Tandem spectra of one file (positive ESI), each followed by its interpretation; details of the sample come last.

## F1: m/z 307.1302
{"msms": {"249.1249": 1,"248.1115": 3,"247.1087": [24, "C13H15N2O3+ loss of C2H4O2"],"229.0982": 2,"215.0820": 3,"201.0761": 2,"200.0715": [15, "C12H10NO2+"],"192.1028": [8, "C11H14NO2+"],"190.0859": 1,"187.0876": 4,"182.0605": [5, "C12H8NO+"],"180.1030": [8, "C10H14NO2+"],"175.0878": [5, "C10H11N2O+"],"172.0770": [7, "C11H10NO+"],"165.1117": 2,"164.1078": [16, "C10H14NO+"],"163.0766": 4,"158.0970": 3,"157.0655": 2,"144.0823": 2,"135.0808": 4,"134.0968": 2,"133.0849": 10,"132.0817": [100, "C9H10N+"],"131.0504": [7, "C9H7O+"],"130.0662": [10, "C9H8N+"],"122.0686": 2,"121.0660": [29, "C8H9O+"],"120.0816": [47, "C8H10N+"],"117.0585": 2,"115.0563": 1,"105.0711": [7, "C8H9+"],"103.0553": [8, "C8H7+"],"102.0561": [4, "C4H8NO2+"],"91.0550": 3,"88.0398": 2}}
Interpretation: C15H19N2O5+; most likely C15H18N2O5 as [M+H]+. No structure assigned. Observed at 3.6 min.

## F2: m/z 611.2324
{"msms": {"351.0892": 5,"318.1153": 22,"317.1115": 100,"296.1316": 3,"295.1312": 16,"277.1238": 4,"260.0944": 2,"235.1072": 9,"202.0847": 13,"181.1035": 3,"180.1036": [13, "C10H14NO2+"],"175.0861": 3,"120.0825": [6, "C8H10N+"]}}
Interpretation: Composition C28H36N4NaO10+; not identified further. Observed at 3.2 min.

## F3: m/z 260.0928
{"msms": {"201.0741": 5,"200.0720": [42, "C12H10NO2+ loss of C2H4O2"],"190.0866": [5, "C11H12NO2+ loss of C3H2O2"],"189.0546": 3,"185.0552": 3,"183.0655": 10,"182.0613": [100, "C12H8NO+ loss of C2H6O3"],"180.1055": 3,"175.0884": 3,"173.0800": 6,"172.0760": [60, "C11H10NO+ loss of C3H4O3"],"158.0691": 3,"157.0652": [23, "C11H9O+"],"156.0632": 2,"155.0617": 10,"154.0659": [47, "C11H8N+"],"149.0122": 4,"146.0614": [8, "C9H8NO+"],"146.0367": 11,"145.0649": [10, "C10H9O+"],"144.0824": [27, "C10H10N+"],"135.0826": [8, "C9H11O+"],"131.0479": [6, "C9H7O+"],"131.0022": 4,"130.0648": [14, "C9H8N+"],"129.0718": [19, "C10H9+"],"128.0623": 8,"122.0671": 6,"121.0657": [79, "C8H9O+"],"120.0820": [37, "C8H10N+"],"117.0717": 4,"105.0703": 4,"105.0391": 3,"104.0540": 8,"103.0556": [63, "C8H7+"],"91.0545": [7, "C7H7+"]}}
Interpretation: Composition C14H14NO4+; not identified further. Observed at 3.1 min.

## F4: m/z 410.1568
{"msms": {"332.1249": 2,"314.1178": 3,"295.1312": 4,"260.0923": 3,"245.0933": 2,"235.1077": [13, "C12H15N2O3+"],"231.0618": [4, "C8H11N2O6+"],"217.0986": 3,"203.0683": [11, "C7H11N2O5+"],"200.0721": [8, "C12H10NO2+"],"189.1037": 3,"186.0572": 2,"185.0566": [24, "C7H9N2O4+"],"181.1057": 7,"180.1034": [54, "C10H14NO2+"],"175.0884": [5, "C10H11N2O+"],"172.0773": 2,"168.0301": 2,"167.0456": 2,"163.0769": [6, "C10H11O2+"],"159.0771": 3,"158.0456": [7, "C6H8NO4+"],"157.0622": 3,"143.0464": [5, "C5H7N2O3+"],"142.0492": 3,"141.0682": 2,"140.0354": 3,"139.0494": 2,"131.0509": 2,"130.0504": [5, "C5H8NO3+"],"121.0851": 11,"121.0663": [5, "C8H9O+"],"120.0815": [100, "C8H10N+"],"103.0551": 2,"98.0249": 1,"88.0404": [11, "C3H6NO2+"]}}
Interpretation: C18H24N3O8+; most likely C18H23N3O8 as [M+H]+. No structure assigned. Observed at 3.3 min.
Structure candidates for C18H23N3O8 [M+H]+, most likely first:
  COC(=O)C(Cc1ccccc1)NC(=O)C(CC(=O)O)NC(=O)C(N)CC(=O)O (in silico), p=23%
  something else, p=77%

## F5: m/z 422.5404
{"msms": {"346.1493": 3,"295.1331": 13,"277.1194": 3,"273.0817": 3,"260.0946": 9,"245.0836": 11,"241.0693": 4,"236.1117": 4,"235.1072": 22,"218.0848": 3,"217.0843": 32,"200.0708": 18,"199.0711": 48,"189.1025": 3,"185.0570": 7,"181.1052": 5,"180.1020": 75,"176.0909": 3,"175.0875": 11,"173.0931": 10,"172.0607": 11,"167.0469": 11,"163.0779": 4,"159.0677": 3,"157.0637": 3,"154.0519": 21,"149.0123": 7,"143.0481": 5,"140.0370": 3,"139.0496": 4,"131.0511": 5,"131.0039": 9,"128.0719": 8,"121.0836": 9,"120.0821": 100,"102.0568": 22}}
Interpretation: No annotation. Observed at 3.7 min.

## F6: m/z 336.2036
{"msms": {"259.0507": 2,"199.1355": 3,"181.1253": 4,"143.0695": 2,"140.1164": 1,"139.1123": [12, "C9H15O+"],"133.0738": 2,"123.0810": 2,"122.1060": 9,"121.1022": [100, "C9H13+"],"119.0872": 2,"116.9844": 1,"106.0768": 1,"105.0710": [6, "C8H9+"],"105.0453": 2,"94.0747": 3,"93.0711": [50, "C7H9+"],"91.0557": [5, "C7H7+"],"83.0507": 1,"81.0713": 4,"80.0614": 1,"79.0558": [6, "C6H7+"]}}
Interpretation: C15H30NO7+; most likely C15H26O7 as [M+NH4]+. No structure assigned. Observed at 4.6 min.

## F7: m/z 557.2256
{"msms": {"379.1329": 2,"378.1315": 7,"360.1211": 1,"343.0912": 2,"315.0988": 1,"306.1457": 2,"296.1321": 3,"295.1297": 15,"278.1026": 2,"277.1188": 5,"273.0859": 2,"264.1075": 3,"263.1048": [17, "C13H15N2O4+"],"261.0977": 1,"260.0931": [6, "C14H14NO4+"],"246.0819": 1,"245.0936": 3,"236.1110": 13,"235.1089": [100, "C12H15N2O3+"],"218.0840": 4,"217.0993": [7, "C12H13N2O2+"],"200.0702": 5,"190.0872": [4, "C11H12NO2+"],"181.1030": 2,"180.1027": [25, "C10H14NO2+"],"176.0909": 2,"175.0877": [10, "C10H11N2O+"],"172.0776": 2,"163.0759": 2,"130.0668": 2,"121.0842": 3,"120.0820": [25, "C8H10N+"],"88.0427": 1}}
Interpretation: C27H33N4O9+; most likely C27H32N4O9 as [M+H]+. No structure assigned. Observed at 4.4 min.
Structure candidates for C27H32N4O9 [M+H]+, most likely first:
  COC(=O)C(Cc1ccccc1)NC(=O)C(CC(=O)O)NC(=O)C(Cc1ccccc1)NC(=O)C(N)CC(=O)O (in silico), p=15%
  something else, p=85%

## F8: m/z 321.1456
{"msms": {"262.1269": 4,"261.1242": [21, "C14H17N2O3+ loss of C2H4O2"],"260.0937": [8, "C14H14NO4+ loss of C2H7NO"],"243.1139": [21, "C14H15N2O2+ loss of C2H6O3"],"229.0994": 3,"207.1218": 3,"206.1185": [23, "C12H16NO2+"],"201.1031": [12, "C12H13N2O+"],"201.0751": 15,"200.0719": [100, "C12H10NO2+"],"183.0646": 5,"182.0611": 31,"180.1031": [5, "C10H14NO2+"],"173.0799": 4,"172.0770": [36, "C11H10NO+"],"163.0764": [6, "C10H11O2+"],"157.0662": [12, "C11H9O+"],"154.0662": [4, "C11H8N+"],"147.1006": 8,"146.0976": [78, "C10H12N+"],"146.0614": 3,"145.0654": [3, "C10H9O+"],"144.0817": [9, "C10H10N+"],"135.0810": [5, "C9H11O+"],"131.0500": [12, "C9H7O+"],"130.0663": [4, "C9H8N+"],"129.0711": [7, "C10H9+"],"122.0692": 4,"121.0660": [43, "C8H9O+"],"120.0817": [87, "C8H10N+"],"115.0592": 3,"114.0558": [39, "C5H8NO2+"],"105.0701": 3,"103.0555": [12, "C8H7+"],"96.0456": [6, "C5H6NO+"],"91.0553": [3, "C7H7+"]}}
Interpretation: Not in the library, but it fragments like Aspartame (COC(=O)C(Cc1ccccc1)NC(=O)C(N)CC(=O)O) offset by +26.0157 = +C2H2. 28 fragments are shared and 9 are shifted. Ion C16H21N2O5+, neutral C16H20N2O5. Most simply C2H2 more (two carbons and a double bond), position undetermined. The link is tentative. Observed at 3.9 min.

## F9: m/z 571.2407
{"msms": {"571.2433": [4, "precursor"],"392.1469": 5,"376.1231": 9,"375.1200": 43,"347.1237": 6,"341.1573": 26,"332.1230": 5,"315.1009": 6,"303.1345": 8,"299.1114": 21,"296.1356": 5,"295.1294": 19,"281.1374": 7,"278.1177": 5,"277.1197": [26, "C14H17N2O4+"],"261.0955": 18,"260.0932": [100, "C14H14NO4+"],"245.0935": [6, "C13H13N2O3+"],"236.1130": 7,"235.1086": [65, "C12H15N2O3+"],"228.0665": [8, "C13H10NO3+"],"217.0976": [6, "C12H13N2O2+"],"203.0817": [6, "C11H11N2O2+"],"201.0749": 13,"200.0712": [89, "C12H10NO2+"],"185.0573": [46, "C7H9N2O4+"],"181.1053": 8,"180.1026": [35, "C10H14NO2+"],"176.0916": 10,"175.0879": [69, "C10H11N2O+"],"172.0774": [5, "C11H10NO+"],"163.0762": [9, "C10H11O2+"],"157.0637": 7,"131.0515": [5, "C9H7O+"],"121.0654": [7, "C8H9O+"],"120.0817": [27, "C8H10N+"]}}
Interpretation: C28H35N4O9+; most likely C28H34N4O9 as [M+H]+. No structure assigned. Observed at 4.8 min.

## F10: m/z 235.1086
{"msms": {"190.0877": [9, "C11H12NO2+ loss of CH3NO"],"175.0881": [5, "C10H11N2O+ loss of C2H4O2"],"172.0762": [8, "C11H10NO+ loss of CH5NO2"],"158.0620": 1,"155.0640": 1,"147.0911": [5, "C9H11N2+ loss of C3H4O3"],"146.0615": 2,"145.0837": 3,"144.0813": [44, "C10H10N+ loss of C2H5NO3"],"143.0734": 2,"131.0697": 9,"130.0663": [100, "C9H8N+"],"129.0685": 3,"128.0605": 2,"121.0844": 3,"121.0665": 1,"120.0817": [74, "C8H10N+"],"119.0740": 4,"118.0658": 3,"117.0701": 1,"115.0546": 2,"105.0464": 2,"104.0574": 3,"103.0555": [23, "C8H7+"],"98.0249": [5, "C4H4NO2+"],"93.0712": 2,"92.0590": 2,"91.0553": [33, "C7H7+"],"88.0408": 1}}
Interpretation: Composition C12H15N2O3+; not identified further. Class: Carboxylic acids and derivatives. Observed at 3.0 min.

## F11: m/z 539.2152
{"msms": {"361.1227": 1,"360.1194": 4,"295.1307": [7, "C14H19N2O5+"],"263.1056": 1,"260.0927": 3,"247.1031": 1,"246.0969": 18,"245.0932": [100, "C13H13N2O3+"],"244.1111": 1,"235.1089": [10, "C12H15N2O3+"],"204.0867": 3,"203.0824": [31, "C11H11N2O2+"],"200.0723": [5, "C12H10NO2+"],"181.1068": 6,"180.1035": [39, "C10H14NO2+"],"176.0890": 2,"175.0882": [16, "C10H11N2O+"],"163.0751": 4,"157.0774": 3,"147.0914": 1,"130.0681": 2,"121.0858": 4,"121.0660": 1,"120.0822": [38, "C8H10N+"],"91.0539": 2}}
Interpretation: Composition C27H31N4O8+; not identified further. Another ion of the same compound would help confirm this. Observed at 4.5 min.

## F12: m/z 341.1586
{"msms": {"341.1582": [100, "precursor"],"283.1439": 1,"282.1419": 6,"281.1369": [52, "C13H22NaO5+ loss of C2H4O2"],"260.0537": 1,"226.0804": 1,"225.0738": [3, "C9H14NaO5+"],"223.0950": [5, "C10H16NaO4+"],"222.1208": 2,"221.1160": 18,"199.0272": 1,"181.1257": 1,"165.0529": 2,"163.0752": 3,"161.0911": 1,"144.0745": 1,"143.0714": [22, "C7H11O3+"],"141.0931": [4, "C8H13O2+"],"139.1131": [6, "C9H15O+"],"139.0375": [2, "C5H8NaO3+"],"122.1063": 4,"121.1023": [28, "C9H13+"],"117.0567": 1,"116.9874": 1,"115.0794": 1,"105.0697": 2,"105.0447": 1,"95.0865": 2,"94.0744": 2,"93.0712": [11, "C7H9+"],"91.0566": 1,"85.0654": 1,"83.0501": [4, "C5H7O+"],"82.0754": 1,"81.0709": [6, "C6H9+"],"79.0551": [2, "C6H7+"]}}
Interpretation: C15H26NaO7+; most likely C15H26O7 as [M+Na]+. No structure assigned. Observed at 4.6 min.

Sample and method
Source given for the study: food metagenome
Mass spectrometer: maXis
Preparation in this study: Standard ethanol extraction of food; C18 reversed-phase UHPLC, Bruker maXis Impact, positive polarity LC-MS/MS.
Method: C18 RP-UHPLC, positive polarity, maXis Impact
Extract: ethanol
Material: food
Dataset: GFOP - Food - Plate9 complex
MassIVE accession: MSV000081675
